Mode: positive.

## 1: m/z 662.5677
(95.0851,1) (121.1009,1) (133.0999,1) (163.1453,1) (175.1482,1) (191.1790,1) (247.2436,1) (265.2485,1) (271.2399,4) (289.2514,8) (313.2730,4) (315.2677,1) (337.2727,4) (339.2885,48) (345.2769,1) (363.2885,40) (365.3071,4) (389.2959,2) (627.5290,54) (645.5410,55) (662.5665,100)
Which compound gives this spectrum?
Fragments are those of a diacylglycerol. Mass fits DG 18:1_20:3, C41H72O5, as [M+NH4]+. Double-bond positions are not determined. Elutes at 7.9 min.
Annotated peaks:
- 271.2399 C20H31+
- 289.2514 C20H33O+
- 313.2730 C19H37O3+
- 337.2727 C21H37O3+
- 339.2885 C21H39O3+
- 363.2885 C23H39O3+
- 627.5290 C41H71O4+ loss of H2O + NH3
- 645.5410 C41H73O5+ loss of NH3
- 662.5665 C41H76NO5+ precursor

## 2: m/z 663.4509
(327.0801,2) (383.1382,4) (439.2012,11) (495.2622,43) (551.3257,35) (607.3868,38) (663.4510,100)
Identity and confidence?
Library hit: Tris(2,4-di-tert-butylphenyl)phosphate; C42H63O4P; [M+H]+; CC(C)(C)c1ccc(OP(=O)(Oc2ccc(C(C)(C)C)cc2C(C)(C)C)Oc2ccc(C(C)(C)C)cc2C(C)(C)C)c(C(C)(C)C)c1. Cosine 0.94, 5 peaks. Elutes at 7.7 min.
Annotated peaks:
- 383.1382 C22H24O4P+
- 439.2012 C26H32O4P+
- 495.2622 C30H40O4P+
- 551.3257 C34H48O4P+
- 607.3868 C38H56O4P+ loss of C4H8
- 663.4510 C42H64O4P+ precursor

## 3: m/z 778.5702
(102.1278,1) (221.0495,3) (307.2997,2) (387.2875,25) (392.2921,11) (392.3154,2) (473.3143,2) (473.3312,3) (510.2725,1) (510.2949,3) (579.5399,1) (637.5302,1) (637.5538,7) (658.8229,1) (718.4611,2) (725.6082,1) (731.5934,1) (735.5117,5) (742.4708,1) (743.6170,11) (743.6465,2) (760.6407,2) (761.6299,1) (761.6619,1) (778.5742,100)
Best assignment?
Likely formula C45H80NO7P ([M+H]+, ion C45H81NO7P+). Class: Glycerophospholipids. Elutes at 7.5 min.
Annotated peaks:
- 307.2997 C21H39O+
- 387.2875 C25H39O3+
- 392.3154 C24H42NO3+
- 473.3143 C29H46O3P+
- 510.2949 C27H45NO6P+
- 637.5302 C39H74O4P+
- 637.5538 C43H73O3+
- 735.5117 C42H74NO7P+•
- 778.5742 C45H81NO7P+ precursor

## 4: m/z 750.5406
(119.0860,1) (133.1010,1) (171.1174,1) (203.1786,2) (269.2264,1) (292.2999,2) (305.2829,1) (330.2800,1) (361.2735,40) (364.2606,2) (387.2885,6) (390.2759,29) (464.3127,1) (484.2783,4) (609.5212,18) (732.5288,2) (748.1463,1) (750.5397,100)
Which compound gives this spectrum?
Likely formula C43H76NO7P ([M+H]+, ion C43H77NO7P+). Class: Glycerophospholipids. Elutes at 6.8 min.
Annotated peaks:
- 203.1786 C15H23+
- 292.2999 C20H38N+
- 361.2735 C23H37O3+
- 387.2885 C25H39O3+
- 484.2783 C25H43NO6P+
- 609.5212 C41H69O3+
- 732.5288 C43H75NO6P+ loss of H2O
- 750.5397 C43H77NO7P+ precursor

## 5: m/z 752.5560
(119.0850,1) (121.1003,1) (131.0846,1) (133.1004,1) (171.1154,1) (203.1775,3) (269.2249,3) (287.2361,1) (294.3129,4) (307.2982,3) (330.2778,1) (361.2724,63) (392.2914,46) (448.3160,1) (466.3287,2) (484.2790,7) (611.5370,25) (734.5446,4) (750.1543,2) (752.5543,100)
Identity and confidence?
Lipid PE O-38:5 (C43H78NO7P, [M+H]+); chains and positions are not fixed. Elutes at 7.2 min.
Annotated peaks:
- 203.1775 C15H23+
- 269.2249 C20H29+
- 294.3129 C20H40N+
- 307.2982 C21H39O+
- 361.2724 C23H37O3+
- 484.2790 C25H43NO6P+
- 611.5370 C41H71O3+
- 734.5446 C43H77NO6P+ loss of H2O
- 752.5543 C43H79NO7P+ precursor

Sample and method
Sample origin: Homo sapiens
Sample: material: plasma
Study: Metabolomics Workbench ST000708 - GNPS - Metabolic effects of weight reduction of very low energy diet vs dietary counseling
Tags: Metabolomics Workbench, ST000708, MS analysis
Repository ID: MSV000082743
